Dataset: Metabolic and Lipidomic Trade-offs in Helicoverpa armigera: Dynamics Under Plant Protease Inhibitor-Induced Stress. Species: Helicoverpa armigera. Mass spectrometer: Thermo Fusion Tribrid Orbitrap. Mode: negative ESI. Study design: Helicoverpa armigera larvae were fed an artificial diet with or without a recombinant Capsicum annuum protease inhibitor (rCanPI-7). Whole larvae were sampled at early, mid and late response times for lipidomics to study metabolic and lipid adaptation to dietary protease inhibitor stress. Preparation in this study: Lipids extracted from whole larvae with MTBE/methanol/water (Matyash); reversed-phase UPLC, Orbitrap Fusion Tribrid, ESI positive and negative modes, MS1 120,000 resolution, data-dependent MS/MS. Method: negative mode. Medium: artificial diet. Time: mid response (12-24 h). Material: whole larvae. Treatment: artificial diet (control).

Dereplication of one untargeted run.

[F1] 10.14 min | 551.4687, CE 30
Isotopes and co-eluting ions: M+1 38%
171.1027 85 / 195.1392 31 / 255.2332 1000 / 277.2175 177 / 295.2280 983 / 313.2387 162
Ion formula C34H63O5-; adduct and structure open. Class: Fatty Acyls.
Peaks: 313.2387 C18H33O4-; 295.2280 C18H31O3-; 277.2175 C18H29O2-; 255.2332 C16H31O2-; 171.1027 C9H15O3-

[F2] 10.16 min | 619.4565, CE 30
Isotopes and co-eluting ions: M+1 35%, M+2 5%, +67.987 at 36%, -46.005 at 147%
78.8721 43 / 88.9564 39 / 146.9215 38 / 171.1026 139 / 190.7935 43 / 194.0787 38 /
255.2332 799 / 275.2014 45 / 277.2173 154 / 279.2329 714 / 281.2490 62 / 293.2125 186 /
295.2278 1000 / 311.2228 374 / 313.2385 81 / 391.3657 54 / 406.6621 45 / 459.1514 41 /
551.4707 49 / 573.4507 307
Ion formula C35H64NaO7-; adduct and structure open. Class: Fatty Acyls. This ion alone may not settle the call.
Peaks: 573.4507 C34H62NaO5- (loss of CH2O2); 551.4707 C34H63O5- (loss of CHNaO2); 313.2385 C18H33O4-; 311.2228 C18H31O4-; 295.2278 C18H31O3-; 293.2125 C18H29O3-; 281.2490 C18H33O2-; 279.2329 C18H31O2-; 277.2173 C18H29O2-; 275.2014 C18H27O2-; 255.2332 C16H31O2-; 171.1026 C9H15O3-

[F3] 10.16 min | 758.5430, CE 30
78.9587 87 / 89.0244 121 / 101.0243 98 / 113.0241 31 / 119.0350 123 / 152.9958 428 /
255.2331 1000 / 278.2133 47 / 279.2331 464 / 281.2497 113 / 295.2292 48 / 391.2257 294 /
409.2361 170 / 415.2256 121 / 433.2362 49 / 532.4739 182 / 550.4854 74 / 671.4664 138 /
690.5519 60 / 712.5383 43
Ion formula C41H76NO11-; adduct and structure open.
Peaks: 712.5383 C40H74NO9- (loss of CH2O2); 550.4854 C34H64NO4-; 532.4739 C34H62NO3-; 295.2292 C18H31O3-; 281.2497 C18H33O2-; 279.2331 C18H31O2-; 278.2133 C17H28NO2-; 255.2331 C16H31O2-; 119.0350 C4H7O4-; 101.0243 C4H5O3-; 89.0244 C3H5O3-

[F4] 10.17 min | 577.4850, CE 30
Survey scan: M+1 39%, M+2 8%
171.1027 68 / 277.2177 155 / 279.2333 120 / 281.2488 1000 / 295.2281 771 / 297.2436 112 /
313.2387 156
Ion formula C36H65O5-; adduct and structure open. Class: Fatty Acyls.
Peaks: 313.2387 C18H33O4-; 297.2436 C18H33O3-; 295.2281 C18H31O3-; 281.2488 C18H33O2-; 279.2333 C18H31O2-; 277.2177 C18H29O2-; 171.1027 C9H15O3-

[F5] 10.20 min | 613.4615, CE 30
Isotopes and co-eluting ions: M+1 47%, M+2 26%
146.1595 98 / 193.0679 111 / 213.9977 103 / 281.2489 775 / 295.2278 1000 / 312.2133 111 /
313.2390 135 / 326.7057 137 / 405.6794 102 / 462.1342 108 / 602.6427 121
C36H66ClO5-; most likely C36H66O5 as [M+Cl]-. No structure assigned. This ion alone may not settle the call.
Peaks: 313.2390 C18H33O4-; 295.2278 C18H31O3-; 281.2489 C18H33O2-

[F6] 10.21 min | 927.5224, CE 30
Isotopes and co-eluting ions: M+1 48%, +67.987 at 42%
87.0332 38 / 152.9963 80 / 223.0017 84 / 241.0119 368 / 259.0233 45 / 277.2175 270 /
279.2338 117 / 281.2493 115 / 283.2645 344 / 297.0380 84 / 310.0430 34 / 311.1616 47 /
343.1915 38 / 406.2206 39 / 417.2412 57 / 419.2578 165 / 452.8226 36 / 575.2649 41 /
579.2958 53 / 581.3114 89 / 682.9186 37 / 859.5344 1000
Lipid PI 36:3 (C45H81O13P, [M-H+HCOONa]-); chains and positions are not fixed. This ion alone may not settle the call.
Peaks: 581.3114 C27H50O11P-; 579.2958 C27H48O11P-; 575.2649 C27H44O11P-; 283.2645 C18H35O2-; 281.2493 C18H33O2-; 279.2338 C18H31O2-; 277.2175 C18H29O2-

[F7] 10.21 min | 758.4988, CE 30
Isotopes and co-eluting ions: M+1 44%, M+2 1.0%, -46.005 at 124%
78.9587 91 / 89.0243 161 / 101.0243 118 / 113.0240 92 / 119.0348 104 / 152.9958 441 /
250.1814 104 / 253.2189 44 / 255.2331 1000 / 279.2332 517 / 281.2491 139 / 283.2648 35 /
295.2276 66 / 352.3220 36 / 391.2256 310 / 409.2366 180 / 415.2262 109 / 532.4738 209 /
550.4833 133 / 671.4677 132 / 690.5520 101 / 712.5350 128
Lipid: PS 16:0_18:2 (C40H74NO10P, [M-H]-).
Peaks: 671.4677 C37H68O8P- (loss of C3H5NO2); 550.4833 C34H64NO4-; 532.4738 C34H62NO3-; 391.2256 C19H36O6P-; 295.2276 C18H31O3-; 281.2491 C18H33O2-; 279.2332 C18H31O2-; 255.2331 C16H31O2-; 250.1814 C15H24NO2-; 152.9958 C3H6O5P-; 119.0348 C4H7O4-; 113.0240 C5H5O3-; 101.0243 C4H5O3-; 89.0243 C3H5O3-; 78.9587 O3P-

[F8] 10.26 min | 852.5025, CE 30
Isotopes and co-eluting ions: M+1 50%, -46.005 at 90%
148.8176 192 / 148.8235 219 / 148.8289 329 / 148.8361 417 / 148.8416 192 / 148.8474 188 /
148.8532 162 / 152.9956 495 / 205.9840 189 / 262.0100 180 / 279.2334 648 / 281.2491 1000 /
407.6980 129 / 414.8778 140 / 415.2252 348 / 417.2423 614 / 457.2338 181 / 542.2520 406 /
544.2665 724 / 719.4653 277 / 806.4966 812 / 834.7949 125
Ion formula C45H75NO12P-; adduct and structure open.
Peaks: 806.4966 C44H73NO10P- (loss of CH2O2); 719.4653 C41H68O8P-; 544.2665 C26H43NO9P-; 542.2520 C26H41NO9P-; 457.2338 C23H38O7P-; 415.2252 C21H36O6P-; 281.2491 C18H33O2-; 279.2334 C18H31O2-; 152.9956 C3H6O5P-

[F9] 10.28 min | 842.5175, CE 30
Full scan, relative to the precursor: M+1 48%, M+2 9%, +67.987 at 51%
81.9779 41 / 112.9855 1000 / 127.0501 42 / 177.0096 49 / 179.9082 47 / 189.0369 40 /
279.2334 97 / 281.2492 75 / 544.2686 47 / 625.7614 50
Ion formula C42H78NNaO12P-; adduct and structure open. This ion alone may not settle the call.
Peaks: 281.2492 C18H33O2-; 279.2334 C18H31O2-; 112.9855 C2H2NaO4-

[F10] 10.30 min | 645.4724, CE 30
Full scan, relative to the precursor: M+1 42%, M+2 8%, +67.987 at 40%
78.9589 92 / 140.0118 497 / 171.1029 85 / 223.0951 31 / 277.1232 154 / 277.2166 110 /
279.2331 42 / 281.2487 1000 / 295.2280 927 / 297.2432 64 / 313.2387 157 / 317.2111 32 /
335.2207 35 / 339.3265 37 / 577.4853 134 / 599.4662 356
Ion formula C37H66NaO7-; adduct and structure open. This ion alone may not settle the call.
Peaks: 599.4662 C36H64NaO5- (loss of CH2O2); 577.4853 C36H65O5- (loss of CHNaO2); 313.2387 C18H33O4-; 297.2432 C18H33O3-; 295.2280 C18H31O3-; 281.2487 C18H33O2-; 279.2331 C18H31O2-; 171.1029 C9H15O3-; 140.0118 C6H4O4-•

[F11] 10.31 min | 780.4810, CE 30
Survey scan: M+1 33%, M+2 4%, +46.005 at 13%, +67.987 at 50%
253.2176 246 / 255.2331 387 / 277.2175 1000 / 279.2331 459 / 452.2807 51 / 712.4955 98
Lipid PE 34:3 (C39H72NO8P, [M-H+HCOONa]-); chains and positions are not fixed. This ion alone may not settle the call.
Peaks: 279.2331 C18H31O2-; 277.2175 C18H29O2-; 255.2331 C16H31O2-; 253.2176 C16H29O2-

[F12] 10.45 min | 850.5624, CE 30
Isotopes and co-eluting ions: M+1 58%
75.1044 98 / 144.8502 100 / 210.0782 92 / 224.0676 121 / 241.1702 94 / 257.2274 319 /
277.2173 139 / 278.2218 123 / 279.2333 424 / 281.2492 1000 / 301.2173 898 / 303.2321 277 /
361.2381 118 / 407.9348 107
C47H81NO10P-; most likely C46H80NO8P as [M+HCOO]-. No structure assigned.
Peaks: 361.2381 C22H33O4-; 303.2321 C20H31O2-; 301.2173 C20H29O2-; 281.2492 C18H33O2-; 279.2333 C18H31O2-; 277.2173 C18H29O2-; 257.2274 C19H29-; 210.0782 C10H12NO4-

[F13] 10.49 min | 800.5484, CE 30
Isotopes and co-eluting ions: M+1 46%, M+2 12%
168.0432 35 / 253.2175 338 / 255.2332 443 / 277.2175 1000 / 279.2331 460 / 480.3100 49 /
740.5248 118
PC 34:3, C42H78NO8P, [M+HCOO]-; phosphatidylcholine by its class-specific fragments.
Peaks: 740.5248 C41H75NO8P- (loss of C2H4O2); 480.3100 C23H47NO7P-; 279.2331 C18H31O2-; 277.2175 C18H29O2-; 255.2332 C16H31O2-; 253.2175 C16H29O2-

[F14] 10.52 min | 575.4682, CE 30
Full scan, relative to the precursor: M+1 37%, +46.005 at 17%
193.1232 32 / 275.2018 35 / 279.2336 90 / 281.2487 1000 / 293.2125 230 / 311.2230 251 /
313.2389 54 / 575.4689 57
Ion formula C34H64NaO5-; adduct and structure open. This ion alone may not settle the call.
Peaks: 575.4689 C34H64NaO5- precursor; 313.2389 C18H33O4-; 311.2230 C18H31O4-; 293.2125 C18H29O3-; 281.2487 C18H33O2-; 279.2336 C18H31O2-

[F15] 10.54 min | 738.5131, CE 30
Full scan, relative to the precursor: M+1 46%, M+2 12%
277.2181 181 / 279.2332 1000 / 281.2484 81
Level 3: PE 18:2_18:2 | C41H74NO8P | [M-H]-.
Peaks: 281.2484 C18H33O2-; 279.2332 C18H31O2-; 277.2181 C18H29O2-

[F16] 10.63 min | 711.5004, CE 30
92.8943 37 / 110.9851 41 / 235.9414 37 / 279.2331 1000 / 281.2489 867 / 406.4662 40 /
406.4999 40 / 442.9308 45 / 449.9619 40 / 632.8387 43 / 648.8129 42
C40H72O8P-; most likely C40H73O8P as [M-H]-. No structure assigned. Class: Glycerophospholipids.
Peaks: 281.2489 C18H33O2-; 279.2331 C18H31O2-; 110.9851 CH4O4P-
Candidates for C40H73O8P [M-H]-, with the chance of each: 0.10 CCCCCC=CCC=CCCCCCCCC(=O)OCC(COP(=O)(O)OC)OC(=O)CCCCCCCC=CCCCCCCCC (in silico); 0.04 CCCCCC=CCC=CCCCCCCCCCC(=O)OC(COC(=O)CCCCCCCC=CCCCCCC)COP(=O)(O)OC; 0.03 CCCCCC=CCC=CCCCCCCCC(=O)OC(COC(=O)CCCCCCCC=CCCCCCCC)COP(=O)(O)OCC; 0.83 something else

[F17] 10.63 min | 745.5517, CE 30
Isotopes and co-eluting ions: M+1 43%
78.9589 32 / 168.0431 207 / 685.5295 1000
Lipid: SM 34:2;O2 (C39H77N2O6P, [M+HCOO]-).
Peaks: 685.5295 C38H74N2O6P- (loss of C2H4O2); 168.0431 C4H11NO4P-

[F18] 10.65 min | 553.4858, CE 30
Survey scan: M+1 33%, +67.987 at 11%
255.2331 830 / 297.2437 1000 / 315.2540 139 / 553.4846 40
Ion formula C34H65O5-; adduct and structure open. Class: Fatty Acyls.
Peaks: 553.4846 C34H65O5- precursor; 315.2540 C18H35O4-; 297.2437 C18H33O3-; 255.2331 C16H31O2-

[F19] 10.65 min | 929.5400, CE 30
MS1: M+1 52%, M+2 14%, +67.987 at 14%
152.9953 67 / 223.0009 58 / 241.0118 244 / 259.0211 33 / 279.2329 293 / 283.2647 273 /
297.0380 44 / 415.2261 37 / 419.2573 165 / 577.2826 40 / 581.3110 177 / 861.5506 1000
Lipid PI 36:2 (C45H83O13P, [M-H+HCOONa]-); chains and positions are not fixed. This ion alone may not settle the call.
Peaks: 581.3110 C27H50O11P-; 283.2647 C18H35O2-; 279.2329 C18H31O2-

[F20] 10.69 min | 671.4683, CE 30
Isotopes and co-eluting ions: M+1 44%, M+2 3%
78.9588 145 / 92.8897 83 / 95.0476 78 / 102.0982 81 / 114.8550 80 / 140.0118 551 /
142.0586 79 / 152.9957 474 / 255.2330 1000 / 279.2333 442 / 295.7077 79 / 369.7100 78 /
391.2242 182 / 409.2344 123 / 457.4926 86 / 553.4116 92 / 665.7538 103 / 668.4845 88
Fragments are those of a phosphatidic acid. Mass fits PA 16:0_18:2, C37H69O8P, as [M-H]-.
Peaks: 409.2344 C19H38O7P-; 391.2242 C19H36O6P-; 279.2333 C18H31O2-; 255.2330 C16H31O2-; 152.9957 C3H6O5P-; 140.0118 C6H4O4-•; 78.9588 O3P-

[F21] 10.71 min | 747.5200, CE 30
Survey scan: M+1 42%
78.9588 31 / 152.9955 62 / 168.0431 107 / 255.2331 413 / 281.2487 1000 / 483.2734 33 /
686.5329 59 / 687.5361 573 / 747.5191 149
[M-H]- of PG 16:0_18:1, C40H77O10P (rule-based lipid annotation).
Peaks: 747.5191 C40H76O10P- precursor; 281.2487 C18H33O2-; 255.2331 C16H31O2-; 168.0431 C8H8O4-•; 152.9955 C3H6O5P-

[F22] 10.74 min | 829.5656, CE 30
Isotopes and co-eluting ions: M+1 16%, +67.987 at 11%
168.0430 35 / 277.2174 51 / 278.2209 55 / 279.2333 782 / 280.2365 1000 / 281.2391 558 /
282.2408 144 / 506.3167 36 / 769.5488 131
Unknown.

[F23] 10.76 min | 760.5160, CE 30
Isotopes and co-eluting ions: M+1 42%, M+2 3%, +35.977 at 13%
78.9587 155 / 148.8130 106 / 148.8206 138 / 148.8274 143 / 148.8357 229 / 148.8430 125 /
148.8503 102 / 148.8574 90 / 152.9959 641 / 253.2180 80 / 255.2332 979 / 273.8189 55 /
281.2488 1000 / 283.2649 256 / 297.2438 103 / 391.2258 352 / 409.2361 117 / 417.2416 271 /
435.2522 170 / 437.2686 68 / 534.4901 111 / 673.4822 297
phosphatidylserine; PS 16:0_18:1; C40H76NO10P; [M-H]-. Double-bond positions are not determined.
Peaks: 673.4822 C37H70O8P- (loss of C3H5NO2); 534.4901 C34H64NO3-; 437.2686 C21H42O7P-; 435.2522 C21H40O7P-; 409.2361 C19H38O7P-; 297.2438 C18H33O3-; 283.2649 C18H35O2-; 281.2488 C18H33O2-; 255.2332 C16H31O2-; 253.2180 C16H29O2-; 152.9959 C3H6O5P-; 78.9587 O3P-

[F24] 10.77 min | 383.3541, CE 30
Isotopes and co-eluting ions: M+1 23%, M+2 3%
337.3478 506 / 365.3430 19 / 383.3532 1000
Ion formula C24H47O3-; adduct and structure open.
Peaks: 383.3532 C24H47O3- precursor; 337.3478 C23H45O- (loss of CH2O2)

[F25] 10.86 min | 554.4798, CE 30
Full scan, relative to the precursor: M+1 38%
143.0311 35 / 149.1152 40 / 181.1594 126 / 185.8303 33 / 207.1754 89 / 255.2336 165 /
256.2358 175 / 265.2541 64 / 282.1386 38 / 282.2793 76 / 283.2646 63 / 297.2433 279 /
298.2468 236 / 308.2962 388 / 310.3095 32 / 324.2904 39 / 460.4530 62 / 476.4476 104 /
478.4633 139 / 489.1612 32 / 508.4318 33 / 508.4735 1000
Ion formula C33H64NO5-; adduct and structure open.
Peaks: 508.4735 C32H62NO3- (loss of CH2O2); 478.4633 C31H60NO2- (loss of C2H4O3); 476.4476 C31H58NO2- (loss of C2H6O3); 460.4530 C31H58NO- (loss of C2H6O4); 308.2962 C20H38NO-; 297.2433 C18H33O3-; 283.2646 C18H35O2-; 282.2793 C18H36NO-; 265.2541 C18H33O-; 255.2336 C16H31O2-; 207.1754 C14H23O-; 181.1594 C12H21O-
